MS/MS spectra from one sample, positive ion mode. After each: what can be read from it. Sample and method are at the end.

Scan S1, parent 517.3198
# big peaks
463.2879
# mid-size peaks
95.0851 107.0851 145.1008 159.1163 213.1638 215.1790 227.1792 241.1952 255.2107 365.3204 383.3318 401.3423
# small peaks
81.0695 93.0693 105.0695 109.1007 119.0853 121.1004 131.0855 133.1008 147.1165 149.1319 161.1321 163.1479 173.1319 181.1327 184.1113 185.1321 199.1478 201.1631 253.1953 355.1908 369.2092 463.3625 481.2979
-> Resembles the [M+H]+ spectrum of 5beta-Cholestane-3alpha,7alpha,12alpha,26-tetrol (CC(CO)CCCC(C)C1CCC2C3C(O)CC4CC(O)CCC4(C)C3CC(O)C12C, m/z 437.3625); the precursor differs by +O3S. Ion C27H49O7S+, neutral C27H48O7S. The formula is firmer than the structure. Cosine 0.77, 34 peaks. Observed at 548 s.

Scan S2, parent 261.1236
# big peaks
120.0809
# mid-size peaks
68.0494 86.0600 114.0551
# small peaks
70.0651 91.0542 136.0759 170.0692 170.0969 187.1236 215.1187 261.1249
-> Assigned ions: 120.0809 C8H10N+, 114.0551 C5H8NO2+, 86.0600 C4H8NO+, 70.0651 C4H8N+, 68.0494 C4H6N+. C14H17N2O3+; most likely C14H16N2O3 as [M+H]+. No structure assigned. Observed at 552 s.
Chance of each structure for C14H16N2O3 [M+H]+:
0.30 cyclo(Phe-4-Hyp), O=C1C(Cc2ccccc2)N=C(O)C2CC(O)CN12
0.27 cyclo(tyrosyl-prolyl), O=C1NC(Cc2ccc(O)cc2)C(=O)N2CCCC12
0.09 cyclo(-L-Phe-D-6-Hyp), O=C1C(Cc2ccccc2)N=C(O)C2(O)CCCN12
0.03 O=C1NC(Cc2ccccc2)C(=O)N2CCC(O)C12
0.31 not listed

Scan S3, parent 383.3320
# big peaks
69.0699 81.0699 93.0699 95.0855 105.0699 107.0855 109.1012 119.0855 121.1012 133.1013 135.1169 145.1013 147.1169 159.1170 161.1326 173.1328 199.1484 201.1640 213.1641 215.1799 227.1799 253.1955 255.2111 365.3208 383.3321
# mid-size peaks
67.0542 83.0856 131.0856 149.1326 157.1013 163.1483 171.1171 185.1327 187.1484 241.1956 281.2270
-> Composition C27H43O+; not identified further. Observed at 553 s.

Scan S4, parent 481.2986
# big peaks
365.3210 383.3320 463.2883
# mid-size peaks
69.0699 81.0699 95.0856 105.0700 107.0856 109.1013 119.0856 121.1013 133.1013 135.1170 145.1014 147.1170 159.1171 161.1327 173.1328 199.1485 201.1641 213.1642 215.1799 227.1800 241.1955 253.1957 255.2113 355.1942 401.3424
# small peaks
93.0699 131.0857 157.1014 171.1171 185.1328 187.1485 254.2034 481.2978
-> Fragment formulas: 463.2883 C27H43O4S+, 383.3320 C27H43O+, 255.2113 C19H27+, 213.1642 C16H21+. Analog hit: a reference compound | CC(CCCC(C)(O)COS(=O)(=O)O)C1CCC2C3C(O)CC4CC(O)CCC4(C)C3CC(O)C12C | [M+H-2H2O]+ | delta -15.9949 | -O. That gives C27H45O5S+. Treat the relationship as a lead only. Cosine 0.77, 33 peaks. Observed at 553 s.

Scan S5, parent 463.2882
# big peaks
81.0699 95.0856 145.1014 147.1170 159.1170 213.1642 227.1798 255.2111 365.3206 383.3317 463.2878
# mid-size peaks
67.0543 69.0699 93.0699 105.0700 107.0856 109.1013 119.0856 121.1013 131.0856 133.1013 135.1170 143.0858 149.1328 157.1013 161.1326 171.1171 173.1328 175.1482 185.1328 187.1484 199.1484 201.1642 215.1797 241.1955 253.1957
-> Fragments: 383.3317 C27H43O+, 365.3206 C27H41+, 213.1642 C16H21+, 95.0856 C7H11+. C27H43O4S+; most likely C27H46O6S as [M+H-2H2O]+. No structure assigned. Observed at 555 s.

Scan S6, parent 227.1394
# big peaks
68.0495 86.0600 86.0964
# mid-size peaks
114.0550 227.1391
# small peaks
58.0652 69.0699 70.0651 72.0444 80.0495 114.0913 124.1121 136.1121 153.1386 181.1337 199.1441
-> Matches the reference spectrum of cyclo(L-Leu-L-4-Hyp). Formula C11H18N2O3, ion [M+H]+, structure CC(C)CC1NC(=O)C2CC(O)CN2C1=O. Regioisomers cannot be ruled out by MS2. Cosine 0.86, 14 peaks. Observed at 555 s.

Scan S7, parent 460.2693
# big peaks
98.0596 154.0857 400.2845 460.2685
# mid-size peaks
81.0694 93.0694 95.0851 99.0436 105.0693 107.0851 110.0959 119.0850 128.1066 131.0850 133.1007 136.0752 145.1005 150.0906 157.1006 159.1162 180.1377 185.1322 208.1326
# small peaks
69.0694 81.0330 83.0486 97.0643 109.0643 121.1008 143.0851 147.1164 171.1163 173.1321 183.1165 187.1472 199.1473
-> Composition C26H38NO6+; not identified further. Observed at 557 s.

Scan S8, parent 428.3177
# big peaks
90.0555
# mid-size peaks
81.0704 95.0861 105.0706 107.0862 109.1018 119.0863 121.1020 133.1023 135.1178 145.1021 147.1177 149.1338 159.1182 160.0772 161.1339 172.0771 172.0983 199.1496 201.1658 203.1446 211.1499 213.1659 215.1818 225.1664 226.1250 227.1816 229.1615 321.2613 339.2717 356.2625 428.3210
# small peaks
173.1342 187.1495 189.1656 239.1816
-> Fragment formulas: 135.1178 C10H15+, 121.1020 C9H13+, 90.0555 C3H8NO2+. Ala-DCA, C27H45NO5, [M+H-2H2O]+, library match (level 2). SMILES CC(NC(=O)CCC(C)C1CCC2C3CCC4CC(O)CCC4(C)C3CC(O)C12C)C(=O)O Alternative with the same formula: Ala-HDCA (CC(NC(=O)CCC(C)C1CCC2C3CC(O)C4CC(O)CCC4(C)C3CCC12C)C(=O)O). Observed at 559 s.

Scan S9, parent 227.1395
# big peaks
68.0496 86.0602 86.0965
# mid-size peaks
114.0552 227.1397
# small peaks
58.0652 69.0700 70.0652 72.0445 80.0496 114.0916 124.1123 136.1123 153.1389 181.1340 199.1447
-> Characteristic ions: 86.0965 leucine/isoleucine immonium. Putatively cyclo(L-Leu-L-4-Hyp) (C11H18N2O3, [M+H]+): CC(C)CC1NC(=O)C2CC(O)CN2C1=O Isomers are not excluded. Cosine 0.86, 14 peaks. Observed at 560 s.

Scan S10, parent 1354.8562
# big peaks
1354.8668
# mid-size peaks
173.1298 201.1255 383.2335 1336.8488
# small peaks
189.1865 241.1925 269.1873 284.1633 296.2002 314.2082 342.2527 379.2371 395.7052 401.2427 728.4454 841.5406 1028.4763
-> Unknown. Observed at 562 s.

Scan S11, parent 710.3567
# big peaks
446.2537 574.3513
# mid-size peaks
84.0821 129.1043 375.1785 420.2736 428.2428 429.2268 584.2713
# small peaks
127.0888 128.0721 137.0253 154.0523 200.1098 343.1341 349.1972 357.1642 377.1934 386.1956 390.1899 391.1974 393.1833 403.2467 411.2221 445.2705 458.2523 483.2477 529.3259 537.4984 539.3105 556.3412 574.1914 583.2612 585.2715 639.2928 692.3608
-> Unassigned. Observed at 563 s.

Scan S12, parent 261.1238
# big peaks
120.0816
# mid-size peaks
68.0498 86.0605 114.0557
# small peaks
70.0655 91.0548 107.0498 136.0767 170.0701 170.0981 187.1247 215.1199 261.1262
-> C14H17N2O3+; most likely C14H16N2O3 as [M+H]+. No structure assigned. Observed at 564 s.
Chance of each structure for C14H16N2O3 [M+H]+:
0.30 cyclo(Phe-4-Hyp), O=C1C(Cc2ccccc2)N=C(O)C2CC(O)CN12
0.27 cyclo(tyrosyl-prolyl), O=C1NC(Cc2ccc(O)cc2)C(=O)N2CCCC12
0.09 cyclo(-L-Phe-D-6-Hyp), O=C1C(Cc2ccccc2)N=C(O)C2(O)CCCN12
0.03 O=C1NC(Cc2ccccc2)C(=O)N2CCC(O)C12
0.31 not listed

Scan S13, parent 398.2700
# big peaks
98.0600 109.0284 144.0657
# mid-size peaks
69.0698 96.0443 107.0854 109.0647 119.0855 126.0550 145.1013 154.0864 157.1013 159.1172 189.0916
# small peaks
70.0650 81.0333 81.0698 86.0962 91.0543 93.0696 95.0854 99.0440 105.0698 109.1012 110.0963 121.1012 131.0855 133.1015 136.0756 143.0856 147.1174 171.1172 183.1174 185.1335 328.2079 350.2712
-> Best ion formula, uncertain: C25H36NO3+. This ion alone may not settle the call. Observed at 565 s.

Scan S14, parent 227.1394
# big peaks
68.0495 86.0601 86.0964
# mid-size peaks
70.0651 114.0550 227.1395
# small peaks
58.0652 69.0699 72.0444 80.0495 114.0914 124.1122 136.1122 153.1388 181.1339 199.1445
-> [M+H]+, C11H18N2O3, CC(C)CC1NC(=O)C2CC(O)CN2C1=O, cyclo(L-Leu-L-4-Hyp) [level 2] Stereochemistry is not determined. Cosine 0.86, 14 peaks. Observed at 567 s.

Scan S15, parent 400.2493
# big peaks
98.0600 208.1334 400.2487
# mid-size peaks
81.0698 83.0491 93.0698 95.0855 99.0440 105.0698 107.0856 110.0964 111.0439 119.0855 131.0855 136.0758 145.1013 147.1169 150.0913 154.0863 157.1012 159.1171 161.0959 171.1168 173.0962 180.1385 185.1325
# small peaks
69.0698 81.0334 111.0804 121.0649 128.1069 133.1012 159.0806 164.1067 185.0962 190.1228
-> Composition C24H34NO4+; not identified further. Observed at 568 s.
Chance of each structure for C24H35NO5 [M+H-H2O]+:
0.13 CC(C=CC1CC(C)=CC(=O)O1)=CCC1OC(C)C(NC(=O)C=CC(C)O)CC1C (in silico)
0.07 CC(C=C=C1CC2(CCO1)CO2)=CCC1OC(C)C(NC(=O)C=CC(C)O)CC1C
0.80 not listed

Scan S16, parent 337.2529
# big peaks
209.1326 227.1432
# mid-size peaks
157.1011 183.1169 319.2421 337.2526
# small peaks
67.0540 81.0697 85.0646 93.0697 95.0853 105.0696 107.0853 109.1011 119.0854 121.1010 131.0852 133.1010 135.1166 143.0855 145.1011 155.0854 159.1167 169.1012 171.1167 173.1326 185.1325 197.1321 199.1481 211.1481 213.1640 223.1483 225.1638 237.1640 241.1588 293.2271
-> Fragment formulas: 319.2421 C24H31+, 227.1432 C16H19O+, 209.1326 C16H17+. Best ion formula, uncertain: C24H33O+. Observed at 572 s.

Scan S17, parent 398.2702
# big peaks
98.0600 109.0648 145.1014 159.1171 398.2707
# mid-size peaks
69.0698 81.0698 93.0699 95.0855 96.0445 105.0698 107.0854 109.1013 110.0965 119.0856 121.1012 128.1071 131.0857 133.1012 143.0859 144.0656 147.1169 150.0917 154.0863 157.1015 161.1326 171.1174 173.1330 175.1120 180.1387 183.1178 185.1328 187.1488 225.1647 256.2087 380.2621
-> Main product ions: 145.1014 C11H13+, 109.0648 C7H9O+, 98.0600 C5H8NO+. Best ion formula, uncertain: C25H36NO3+. Observed at 572 s.

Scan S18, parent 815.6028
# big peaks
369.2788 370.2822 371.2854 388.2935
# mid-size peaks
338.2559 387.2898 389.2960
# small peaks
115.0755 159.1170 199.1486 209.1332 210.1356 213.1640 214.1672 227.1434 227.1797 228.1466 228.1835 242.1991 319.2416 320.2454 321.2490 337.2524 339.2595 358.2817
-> No confident match or formula. Observed at 574 s.

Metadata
Species: Burkholderia
MS platform: Orbitrap ID-X
Study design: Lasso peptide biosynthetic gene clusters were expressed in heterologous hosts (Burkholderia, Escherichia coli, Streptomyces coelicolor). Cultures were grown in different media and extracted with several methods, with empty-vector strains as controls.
Extract: butanol
Medium: 2S4G
Method: Orbitrap ID-X LC-MS/MS
Data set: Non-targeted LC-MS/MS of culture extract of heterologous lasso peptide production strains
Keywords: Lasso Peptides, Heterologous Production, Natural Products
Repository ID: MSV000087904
